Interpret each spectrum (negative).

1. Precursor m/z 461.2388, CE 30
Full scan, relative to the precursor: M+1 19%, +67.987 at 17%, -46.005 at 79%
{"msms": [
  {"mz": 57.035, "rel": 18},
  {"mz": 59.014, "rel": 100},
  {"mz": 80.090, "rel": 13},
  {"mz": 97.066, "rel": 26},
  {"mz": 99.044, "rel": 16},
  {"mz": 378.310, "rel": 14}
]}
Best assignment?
Composition C22H37O10-; not identified further. Elutes at 15.5 min.
Annotated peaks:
- 57.035: C3H5O-
- 59.014: C2H3O2-
- 97.066: C6H9O-
- 99.044: C5H7O2-

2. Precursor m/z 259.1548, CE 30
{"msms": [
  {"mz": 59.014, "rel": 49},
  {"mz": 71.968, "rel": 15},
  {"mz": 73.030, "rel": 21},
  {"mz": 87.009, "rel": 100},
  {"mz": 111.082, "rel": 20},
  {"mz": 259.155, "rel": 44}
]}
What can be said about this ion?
Composition C13H23O5-; not identified further. Elutes at 15.5 min.
Annotated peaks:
- 59.014: C2H3O2-
- 73.030: C3H5O2-
- 87.009: C3H3O3-
- 111.082: C7H11O-
- 259.155: C13H23O5- (precursor)

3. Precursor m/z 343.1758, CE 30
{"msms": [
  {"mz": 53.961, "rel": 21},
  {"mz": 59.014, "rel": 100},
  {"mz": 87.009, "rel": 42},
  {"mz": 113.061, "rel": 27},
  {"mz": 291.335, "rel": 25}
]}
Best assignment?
Composition C17H27O7-; not identified further. Elutes at 15.5 min.
Annotated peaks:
- 59.014: C2H3O2-
- 87.009: C3H3O3-
- 113.061: C6H9O2-

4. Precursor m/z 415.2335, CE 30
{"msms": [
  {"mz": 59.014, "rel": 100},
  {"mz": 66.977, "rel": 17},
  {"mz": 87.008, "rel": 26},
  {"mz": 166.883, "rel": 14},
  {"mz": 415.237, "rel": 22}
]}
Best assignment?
Composition C21H35O8-; not identified further. Elutes at 15.5 min.
Annotated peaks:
- 59.014: C2H3O2-
- 87.008: C3H3O3-
- 415.237: C21H35O8- (precursor)

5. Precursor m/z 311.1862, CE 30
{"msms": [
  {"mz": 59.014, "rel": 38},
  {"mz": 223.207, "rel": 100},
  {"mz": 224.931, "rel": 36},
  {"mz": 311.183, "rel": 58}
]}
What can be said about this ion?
Composition C17H27O5-; not identified further. Elutes at 15.5 min.
Candidates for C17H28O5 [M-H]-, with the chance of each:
- 0.18 Dihydrobotrydial, CC(=O)OC1CC(C)C2C(O)OCC3(C)CC(C)(C)C1C23O
- 0.05 4beta-acetoxy-9beta-10beta-15alpha-trihydroxyprobotrydial, CC(=O)OC1CC(C)C2C(O)C(O)C3(C)CC(C)(C)C1C23O
- 0.04 5-oxo-2-(1-oxododecan-2-yl)oxolane-2-carboxylic acid, CCCCCCCCCCC(C=O)C1(C(=O)O)CCC(=O)O1
- 0.73 not listed
Annotated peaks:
- 59.014: C2H3O2-
- 223.207: C15H27O- loss of C2O4
- 311.183: C17H27O5- (precursor)

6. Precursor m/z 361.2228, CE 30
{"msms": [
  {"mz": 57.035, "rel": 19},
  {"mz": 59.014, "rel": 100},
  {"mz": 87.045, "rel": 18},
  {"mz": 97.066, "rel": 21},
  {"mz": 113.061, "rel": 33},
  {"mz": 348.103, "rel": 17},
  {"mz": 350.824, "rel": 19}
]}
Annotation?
Composition C18H33O7-; not identified further. Elutes at 15.5 min.
Annotated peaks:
- 57.035: C3H5O-
- 59.014: C2H3O2-
- 87.045: C4H7O2-
- 97.066: C6H9O-
- 113.061: C6H9O2-

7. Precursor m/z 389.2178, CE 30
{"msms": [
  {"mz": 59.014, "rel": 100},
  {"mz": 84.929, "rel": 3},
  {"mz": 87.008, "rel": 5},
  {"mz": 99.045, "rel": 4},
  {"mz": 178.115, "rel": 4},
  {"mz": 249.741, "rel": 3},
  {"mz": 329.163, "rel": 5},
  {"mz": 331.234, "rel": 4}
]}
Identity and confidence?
Composition C19H33O8-; not identified further. Elutes at 15.5 min.
Annotated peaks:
- 59.014: C2H3O2-
- 87.008: C3H3O3-
- 99.045: C5H7O2-

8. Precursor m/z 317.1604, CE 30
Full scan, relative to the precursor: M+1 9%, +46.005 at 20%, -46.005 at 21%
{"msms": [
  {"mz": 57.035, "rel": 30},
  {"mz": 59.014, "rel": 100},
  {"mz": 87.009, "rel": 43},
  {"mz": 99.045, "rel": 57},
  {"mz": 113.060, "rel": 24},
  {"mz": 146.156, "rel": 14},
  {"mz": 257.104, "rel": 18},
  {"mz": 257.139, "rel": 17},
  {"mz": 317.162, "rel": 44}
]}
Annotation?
Composition C15H25O7-; not identified further. Elutes at 15.5 min.
Annotated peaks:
- 57.035: C3H5O-
- 59.014: C2H3O2-
- 87.009: C3H3O3-
- 99.045: C5H7O2-
- 113.060: C6H9O2-
- 257.104: C12H17O6- loss of C3H8O
- 257.139: C13H21O5- loss of C2H4O2
- 317.162: C15H25O7- (precursor)

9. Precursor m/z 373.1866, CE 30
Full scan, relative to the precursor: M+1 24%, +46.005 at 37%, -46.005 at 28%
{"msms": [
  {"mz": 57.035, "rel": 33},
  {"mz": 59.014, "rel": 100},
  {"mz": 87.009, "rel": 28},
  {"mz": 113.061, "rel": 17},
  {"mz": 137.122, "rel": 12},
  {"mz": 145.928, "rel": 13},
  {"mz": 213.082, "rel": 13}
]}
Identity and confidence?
Composition C18H29O8-; not identified further. Elutes at 15.5 min.
Annotated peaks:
- 57.035: C3H5O-
- 59.014: C2H3O2-
- 87.009: C3H3O3-
- 113.061: C6H9O2-

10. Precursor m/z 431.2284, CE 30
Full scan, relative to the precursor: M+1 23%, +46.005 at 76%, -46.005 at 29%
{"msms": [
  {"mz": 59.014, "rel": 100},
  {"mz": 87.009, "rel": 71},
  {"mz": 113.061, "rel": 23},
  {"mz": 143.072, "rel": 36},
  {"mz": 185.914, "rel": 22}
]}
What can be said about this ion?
Composition C21H35O9-; not identified further. Elutes at 15.5 min.
Annotated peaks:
- 59.014: C2H3O2-
- 87.009: C3H3O3-
- 113.061: C6H9O2-
- 143.072: C7H11O3-

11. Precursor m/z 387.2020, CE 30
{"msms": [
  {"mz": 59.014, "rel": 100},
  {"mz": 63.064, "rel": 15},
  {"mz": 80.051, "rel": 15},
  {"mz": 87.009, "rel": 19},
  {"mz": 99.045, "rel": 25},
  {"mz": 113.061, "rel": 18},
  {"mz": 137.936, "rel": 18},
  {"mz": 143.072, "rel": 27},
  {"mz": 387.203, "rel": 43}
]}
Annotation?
Composition C19H31O8-; not identified further. Elutes at 15.5 min.
Annotated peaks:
- 59.014: C2H3O2-
- 87.009: C3H3O3-
- 99.045: C5H7O2-
- 113.061: C6H9O2-
- 143.072: C7H11O3-
- 387.203: C19H31O8- (precursor)

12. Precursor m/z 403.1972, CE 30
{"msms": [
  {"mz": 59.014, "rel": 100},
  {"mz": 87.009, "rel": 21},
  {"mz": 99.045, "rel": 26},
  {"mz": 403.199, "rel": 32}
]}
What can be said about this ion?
Composition C19H31O9-; not identified further. Elutes at 15.5 min.
Annotated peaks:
- 59.014: C2H3O2-
- 87.009: C3H3O3-
- 99.045: C5H7O2-
- 403.199: C19H31O9- (precursor)

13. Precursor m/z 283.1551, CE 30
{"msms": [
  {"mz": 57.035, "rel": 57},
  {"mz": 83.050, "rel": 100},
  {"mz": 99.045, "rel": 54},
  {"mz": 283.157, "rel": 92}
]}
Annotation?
Composition C15H23O5-; not identified further. Elutes at 15.5 min.
Annotated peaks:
- 57.035: C3H5O-
- 83.050: C5H7O-
- 99.045: C5H7O2-
- 283.157: C15H23O5- (precursor)

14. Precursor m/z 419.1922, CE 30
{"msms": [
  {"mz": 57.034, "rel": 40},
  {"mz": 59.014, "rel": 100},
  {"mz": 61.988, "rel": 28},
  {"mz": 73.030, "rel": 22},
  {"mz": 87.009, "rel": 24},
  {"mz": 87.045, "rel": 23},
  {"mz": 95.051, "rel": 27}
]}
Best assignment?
Composition C19H31O10-; not identified further. Elutes at 15.5 min.
Annotated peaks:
- 57.034: C3H5O-
- 59.014: C2H3O2-
- 73.030: C3H5O2-
- 87.009: C3H3O3-
- 87.045: C4H7O2-
- 95.051: C6H7O-

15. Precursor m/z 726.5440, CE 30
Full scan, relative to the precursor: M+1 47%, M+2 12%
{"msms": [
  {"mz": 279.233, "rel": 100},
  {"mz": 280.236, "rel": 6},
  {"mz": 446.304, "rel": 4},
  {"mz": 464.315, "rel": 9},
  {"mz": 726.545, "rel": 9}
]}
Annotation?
C41H77NO7P-; most likely C41H78NO7P as [M-H]-. No structure assigned. Class: Glycerophospholipids. Elutes at 15.5 min.
Annotated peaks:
- 279.233: C18H31O2-
- 446.304: C23H45NO5P-
- 464.315: C23H47NO6P-
- 726.545: C41H77NO7P- (precursor)

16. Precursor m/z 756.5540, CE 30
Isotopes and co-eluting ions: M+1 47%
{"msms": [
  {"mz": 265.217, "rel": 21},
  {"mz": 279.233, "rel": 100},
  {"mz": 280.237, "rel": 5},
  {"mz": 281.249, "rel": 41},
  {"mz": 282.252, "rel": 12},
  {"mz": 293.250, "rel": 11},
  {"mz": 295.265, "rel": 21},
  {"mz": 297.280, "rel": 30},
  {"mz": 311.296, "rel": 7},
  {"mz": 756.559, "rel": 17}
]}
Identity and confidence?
Level 3: PE 37:2 | C42H80NO8P | [M-H]-. Elutes at 15.5 min.
Annotated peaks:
- 265.217: C17H29O2-
- 279.233: C18H31O2-
- 281.249: C18H33O2-
- 293.250: C19H33O2-
- 295.265: C19H35O2-
- 297.280: C19H37O2-
- 311.296: C20H39O2-
- 756.559: C42H79NO8P- (precursor)

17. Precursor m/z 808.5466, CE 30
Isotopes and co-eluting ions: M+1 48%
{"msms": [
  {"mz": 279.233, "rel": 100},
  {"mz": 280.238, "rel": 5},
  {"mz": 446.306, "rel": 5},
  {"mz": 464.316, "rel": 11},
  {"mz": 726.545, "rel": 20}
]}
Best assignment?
Unknown. Elutes at 15.5 min.

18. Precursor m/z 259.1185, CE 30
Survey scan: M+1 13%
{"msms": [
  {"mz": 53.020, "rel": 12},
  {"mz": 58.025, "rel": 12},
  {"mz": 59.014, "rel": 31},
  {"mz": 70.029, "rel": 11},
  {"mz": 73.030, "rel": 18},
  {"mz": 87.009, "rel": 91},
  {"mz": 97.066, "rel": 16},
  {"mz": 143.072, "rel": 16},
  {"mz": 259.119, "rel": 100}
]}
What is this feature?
Composition C12H19O6-; not identified further. Elutes at 15.5 min.
Annotated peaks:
- 59.014: C2H3O2-
- 73.030: C3H5O2-
- 87.009: C3H3O3-
- 97.066: C6H9O-
- 259.119: C12H19O6- (precursor)

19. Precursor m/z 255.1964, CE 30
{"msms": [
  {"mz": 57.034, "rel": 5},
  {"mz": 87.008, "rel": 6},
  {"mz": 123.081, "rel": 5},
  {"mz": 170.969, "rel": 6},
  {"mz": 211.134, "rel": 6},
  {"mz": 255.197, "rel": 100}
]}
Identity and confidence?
Composition C15H27O3-; not identified further. Elutes at 15.5 min.
Annotated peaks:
- 57.034: C3H5O-
- 87.008: C3H3O3-
- 123.081: C8H11O-
- 211.134: C12H19O3- loss of C3H8
- 255.197: C15H27O3- (precursor)

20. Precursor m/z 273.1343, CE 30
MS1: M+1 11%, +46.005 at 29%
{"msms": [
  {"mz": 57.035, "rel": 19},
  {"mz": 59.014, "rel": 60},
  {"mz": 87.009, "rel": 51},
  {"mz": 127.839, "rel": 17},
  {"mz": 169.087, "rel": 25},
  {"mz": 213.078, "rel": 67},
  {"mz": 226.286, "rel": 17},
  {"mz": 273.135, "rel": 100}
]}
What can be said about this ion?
Composition C13H21O6-; not identified further. Elutes at 15.5 min.
Annotated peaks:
- 57.035: C3H5O-
- 59.014: C2H3O2-
- 87.009: C3H3O3-
- 169.087: C9H13O3-
- 213.078: C10H13O5- loss of C3H8O
- 273.135: C13H21O6- (precursor)

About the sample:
Organism or sample type: Caenorhabditis elegans
MS platform: Thermo Orbitrap ID-X Tribrid
Method: negative mode lipidomics, C18
Medium: NGM plates with OP50, 51 mM NaCl
Time: day 1 adult
Genotype: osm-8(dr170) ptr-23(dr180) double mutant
Material: whole worms (day 1 adults)
This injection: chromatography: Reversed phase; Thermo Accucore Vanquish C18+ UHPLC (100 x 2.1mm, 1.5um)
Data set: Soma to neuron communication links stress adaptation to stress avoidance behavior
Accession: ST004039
